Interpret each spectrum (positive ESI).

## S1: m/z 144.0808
strong (>30%): 91.0541 [C7H7+ (loss of C3H3N)] 115.0541 [C9H7+ (loss of CH3N)] 117.0591 144.0800 [C10H10N+ (precursor)]
medium (5-30%): 89.0370 103.0561 105.0452 116.0580 118.0636 127.0540 [C10H7+ (loss of NH3)] 128.0505 129.0576 142.0645
weak (<5%): 77.0389 [C6H5+ (loss of C4H5N)]
What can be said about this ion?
Composition C10H10N+; not identified further. Likely class: Indoles and derivatives. Estimated probability 1.00. Elutes at 4.9 min.

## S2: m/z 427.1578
strong (>30%): 427.1576 [C18H28NaO10+ (precursor)]
medium (5-30%): 185.0423 [C6H10NaO5+] 203.0529 [C6H12NaO6+] 257.0665 [C11H13O7+ (loss of C7H15NaO3)] 265.1043 [C12H18NaO5+ (loss of C6H10O5)] 267.1194 [C12H20NaO5+ (loss of C6H8O5)] 281.0682 299.0797 315.1140
weak (<5%): 165.0933 222.0634 255.0894 273.0994 297.1040
What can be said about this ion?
Likely formula C18H28O10 ([M+Na]+, ion C18H28NaO10+). Estimated probability 0.94. Elutes at 3.2 min.

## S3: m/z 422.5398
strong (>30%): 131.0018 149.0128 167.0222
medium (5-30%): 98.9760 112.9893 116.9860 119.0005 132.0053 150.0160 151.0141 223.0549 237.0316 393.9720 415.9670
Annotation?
Unassigned. Elutes at 4.6 min.

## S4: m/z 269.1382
strong (>30%): 145.1008 [C11H13+ (loss of C3H8O5)] 163.1120 [C11H15O+ (loss of C3H6O4)]
medium (5-30%): 91.0550 [C7H7+ (loss of C7H14O5)] 93.0712 105.0700 [C8H9+ (loss of C6H12O5)] 107.0492 [C7H7O+ (loss of C7H14O4)] 107.0858 [C8H11+ (loss of C6H10O5)] 121.0645 [C8H9O+ (loss of C6H12O4)] 131.0854 [C10H11+ (loss of C4H10O5)] 149.0109 159.1187 164.1150 173.0960 [C12H13O+ (loss of C2H8O4)] 187.1111 [C13H15O+ (loss of CH6O4)]
Annotation?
Likely formula C14H20O5 ([M+H]+, ion C14H21O5+). Estimated probability 0.97. Elutes at 3.6 min.

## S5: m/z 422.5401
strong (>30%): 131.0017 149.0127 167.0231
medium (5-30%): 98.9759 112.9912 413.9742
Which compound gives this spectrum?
No annotation. Elutes at 6.2 min.

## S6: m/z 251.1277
strong (>30%): 145.1016 [C11H13+ (loss of C3H6O4)] 163.1117 [C11H15O+ (loss of C3H4O3)]
medium (5-30%): 91.0549 [C7H7+ (loss of C7H12O4)] 105.0705 [C8H9+ (loss of C6H10O4)] 107.0492 [C7H7O+ (loss of C7H12O3)] 121.0638 [C8H9O+ (loss of C6H10O3)] 130.0757 131.0851 [C10H11+ (loss of C4H8O4)] 135.1167 [C10H15+ (loss of C4H4O4)] 148.0881 [C10H12O+•] 159.1171 [C12H15+ (loss of C2H4O4)] 164.1153 173.0952 [C12H13O+ (loss of C2H6O3)] 187.1106
Identity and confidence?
Likely formula C14H18O4 ([M+H]+, ion C14H19O4+). Estimated probability 0.74. Elutes at 3.6 min.

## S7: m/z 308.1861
strong (>30%): 136.0755 [C8H10NO+ tyrosine immonium] 165.0557
medium (5-30%): 91.0551 [C7H7+ benzyl/tropylium] 116.9827 119.0496 [C8H7O+ (loss of C9H19NO3)] 123.0437 [C7H7O2+ (loss of C10H19NO2)] 127.1109 131.0011 137.0792 147.0443 [C9H7O2+ (loss of C8H19NO2)] 149.0123 167.0220 182.0808 [C9H12NO3+ from *NC(Cc1ccc(O)cc1)C(=O)O]
weak (<5%): 166.0606
Which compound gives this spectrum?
Level 2: Tyr-C8:0 | C17H25NO4 | [M+H]+ | CCCCCCCC(=O)NC(Cc1ccc(O)cc1)C(=O)O. Class: Organic acids and derivatives > Carboxylic acids and derivatives. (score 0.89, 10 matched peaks). Elutes at 4.8 min.

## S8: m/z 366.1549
strong (>30%): 147.0439 [C9H7O2+]
medium (5-30%): 119.0489 [C8H7O+] 148.0471 202.1073 [C9H16NO4+ (loss of C9H8O3)]
weak (<5%): 91.0546 98.0231 120.0528 124.0771 142.0850 184.0970
Which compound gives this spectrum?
Likely formula C18H23NO7 ([M+H]+, ion C18H24NO7+). Likely class: Cinnamic acids and derivatives. Estimated probability 0.98. Elutes at 3.5 min.
Chance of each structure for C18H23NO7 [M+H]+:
CC(C)(COC(=O)C=Cc1ccc(O)cc1)C(O)C(=O)NCCC(=O)O (in silico) 13%
none of these 87%

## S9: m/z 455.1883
strong (>30%): 293.1358 [C14H22NaO5+ (loss of C6H10O5)] 455.1896 [C20H32NaO10+ (precursor)]
medium (5-30%): 203.0525 [C6H12NaO6+] 294.1386
weak (<5%): 131.0011 177.0068 231.1394 275.1254 [C14H20NaO4+ (loss of C6H12O6)] 283.1148 [C12H20NaO6+ (loss of C8H12O4)] 285.0988 295.1395 309.1002 327.1130 453.1753
What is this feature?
Likely formula C20H32O10 ([M+Na]+, ion C20H32NaO10+). Estimated probability 0.96. Elutes at 3.7 min.

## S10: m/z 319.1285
strong (>30%): 159.0921 [C10H11N2+ (loss of C6H8O5)] 185.0711 [C11H9N2O+ (loss of C5H10O4)] 227.0817 [C13H11N2O2+ (loss of C3H8O3)]
medium (5-30%): 130.0648 [C9H8N+ (loss of C7H11NO5)] 132.0810 [C9H10N+ (loss of C7H9NO5)] 157.0769 [C10H9N2+ (loss of C6H10O5)] 158.0843 160.0944 170.0599 [C11H8NO+ (loss of C5H11NO4)] 184.0763 [C12H10NO+ (loss of C4H9NO4)] 200.0711 [C12H10NO2+ (loss of C4H9NO3)] 201.1015 [C12H13N2O+ (loss of C4H6O4)] 216.1015 [C13H14NO2+ (loss of C3H5NO3)] 245.0926 [C13H13N2O3+ (loss of C3H6O2)]
Annotation?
Likely formula C16H18N2O5 ([M+H]+, ion C16H19N2O5+). Likely class: Carboxylic acids and derivatives. Estimated probability 0.99. Elutes at 4.2 min.
Chance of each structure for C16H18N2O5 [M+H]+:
CCOC(=O)C(Cc1c[nH]c2ccccc12)NC(=O)CC(=O)O (in silico) 19%
none of these 81%

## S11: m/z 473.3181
strong (>30%): 305.1301 [C17H22O3P+ (loss of C12H24)] 361.1921 [C21H30O3P+ (loss of C8H16)]
medium (5-30%): 249.0680 [C13H14O3P+] 306.1335 362.1957 417.2571 [C25H38O3P+ (loss of C4H8)] 418.2589
weak (<5%): 203.0514 250.0718 361.1263 363.1994 473.3180 [C29H46O3P+ (precursor)]
What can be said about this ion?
Likely formula C29H45O3P ([M+H]+, ion C29H46O3P+). Likely class: Benzene and substituted derivatives. Estimated probability 0.94. Elutes at 9.3 min.
Chance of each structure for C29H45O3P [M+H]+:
CC(C)(C)c1ccc(OP(C)(=O)Oc2ccc(C(C)(C)C)cc2C(C)(C)C)c(C(C)(C)C)c1 25%
bis(2,4-ditert-butylphenyl) methyl phosphite, COP(Oc1ccc(C(C)(C)C)cc1C(C)(C)C)Oc1ccc(C(C)(C)C)cc1C(C)(C)C 14%
Cc1cc(C(C)(C)C)c(OP(O)Oc2ccc(C(C)(C)C)cc2C(C)(C)C)c(C(C)(C)C)c1 11%
none of these 50%

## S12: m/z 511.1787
strong (>30%): 317.0844 [C11H18NaO9+ (loss of C11H14O3)] 511.1782 [C22H32NaO12+ (precursor)]
medium (5-30%): 216.0776 [C13H12O3+•] 351.1257 [C12H24NaO10+ (loss of C10H8O2)]
weak (<5%): 123.1166 [C9H15+] 145.0485 155.0349 [C7H7O4+] 189.0043 217.0827 303.0559 [C8H15O12+] 377.0334 379.1405 [C19H23O8+ (loss of C3H9NaO4)] 395.0280 440.1326
Annotation?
Likely formula C22H32O12 ([M+Na]+, ion C22H32NaO12+). Estimated probability 0.93. Elutes at 3.5 min.

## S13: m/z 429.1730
strong (>30%): 267.1205 [C12H20NaO5+ (loss of C6H10O5)] 429.1732 [C18H30NaO10+ (precursor)]
medium (5-30%): 203.0522 [C6H12NaO6+] 268.1249
weak (<5%): 204.0571 205.1203 239.0937 249.1093 [C12H18NaO4+ (loss of C6H12O6)] 257.1063 259.0861 277.0693 283.0843 301.0956 325.0937
What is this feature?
Likely formula C18H30O10 ([M+Na]+, ion C18H30NaO10+). Estimated probability 0.99. Elutes at 3.3 min.
Chance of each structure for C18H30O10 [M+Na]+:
CC(CC=CCC(C)C(CC(=O)O)OC1OC(CO)C(O)C(O)C1O)C(=O)O 11%
none of these 89%

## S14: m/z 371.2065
strong (>30%): 137.0597 [C8H9O2+] 151.0389 [C8H7O3+] 165.1273 [C11H17O+] 209.1538 [C13H21O2+ (loss of C6H10O5)]
medium (5-30%): 85.0285 [C4H5O2+] 121.1012 [C9H13+] 131.0477 133.1008 [C10H13+] 137.0965 [C9H13O+] 149.1323 [C11H17+] 151.1121 [C10H15O+] 175.0755 [C11H11O2+ (loss of C8H20O5)] 191.0710 [C11H11O3+ (loss of C8H20O4)] 191.1438 [C13H19O+ (loss of C6H12O6)]
Annotation?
Likely formula C19H30O7 ([M+H]+, ion C19H31O7+). Estimated probability 0.92. Elutes at 3.4 min.

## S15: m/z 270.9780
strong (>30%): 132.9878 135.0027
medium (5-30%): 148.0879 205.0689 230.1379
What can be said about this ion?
No annotation. Elutes at 12.1 min.

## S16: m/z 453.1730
strong (>30%): 291.1216 453.1730 [C20H30NaO10+ (precursor)]
medium (5-30%): 203.0525 [C6H12NaO6+] 270.0756 281.1076 292.1244 325.0966
weak (<5%): 163.1129 187.1118 [C13H15O+] 209.0809 [C11H13O4+] 226.0903 229.1205 [C13H18NaO2+] 265.0716 [C13H13O6+ (loss of C7H17NaO4)] 409.1824 [C19H30NaO8+ (loss of CO2)]
Identity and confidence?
Likely formula C20H30O10 ([M+Na]+, ion C20H30NaO10+). Estimated probability 0.94. Elutes at 3.6 min.

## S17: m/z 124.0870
strong (>30%): 83.0605 [C4H7N2+ (loss of C2H3N)] 124.0863 [C6H10N3+ (precursor)]
medium (5-30%): 62.9315 107.0611 [C6H7N2+ (loss of NH3)] 122.0983
weak (<5%): 64.9292 121.9685
Best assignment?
Composition C6H10N3+; not identified further. Likely class: Diazines. Estimated probability 1.00. Elutes at 12.2 min.

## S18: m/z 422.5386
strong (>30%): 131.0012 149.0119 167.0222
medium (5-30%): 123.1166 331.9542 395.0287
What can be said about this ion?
No confident match or formula. Elutes at 3.5 min.

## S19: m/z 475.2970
strong (>30%): 251.0471 [C12H12O4P+] 307.1094 [C16H20O4P+ (loss of C12H24)] 363.1730 [C20H28O4P+ (loss of C8H16)]
medium (5-30%): 252.0515 308.1138 364.1765 419.2343 [C24H36O4P+ (loss of C4H8)]
weak (<5%): 325.1184
What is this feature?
Likely formula C28H43O4P ([M+H]+, ion C28H44O4P+). Likely class: Organic phosphoric acids and derivatives. Estimated probability 0.90. Elutes at 8.0 min.
Chance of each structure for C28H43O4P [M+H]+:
bis(2,4-ditert-butylphenyl) hydrogen phosphate, CC(C)(C)c1ccc(OP(=O)(O)Oc2ccc(C(C)(C)C)cc2C(C)(C)C)c(C(C)(C)C)c1 30%
bis(2,6-ditert-butylphenyl) hydrogen phosphate, CC(C)(C)c1cccc(C(C)(C)C)c1OP(=O)(O)Oc1c(C(C)(C)C)cccc1C(C)(C)C 7%
CC(C)(C)CC(C)(C)c1ccc(OP(=O)(O)Oc2ccc(C(C)(C)CC(C)(C)C)cc2)cc1 4%
bis(3,5-ditert-butylphenyl) hydrogen phosphate, CC(C)(C)c1cc(OP(=O)(O)Oc2cc(C(C)(C)C)cc(C(C)(C)C)c2)cc(C(C)(C)C)c1 3%
none of these 56%

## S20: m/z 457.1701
strong (>30%): 105.0696 [C8H9+] 133.1016 [C10H13+] 161.0964 [C11H13O+] 189.0901 [C12H13O2+]
medium (5-30%): 99.0462 106.0732 151.0748 [C9H11O2+] 162.0985 173.0816 [C8H13O4+] 179.1086 253.1463 263.1272 [C15H19O4+ (loss of C6H10O7)] 273.1119 [C16H17O4+ (loss of C5H12O7)] 281.1383 [C15H21O5+ (loss of C6H8O6)]
Which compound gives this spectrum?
Composition C21H29O11+; not identified further. Estimated probability 0.96. Elutes at 3.7 min.

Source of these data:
Organism: Malus domestica
Mass spectrometer: maXis
Strain: Ribston Pippin
Material: apple cider
Tags: apple cider
MassIVE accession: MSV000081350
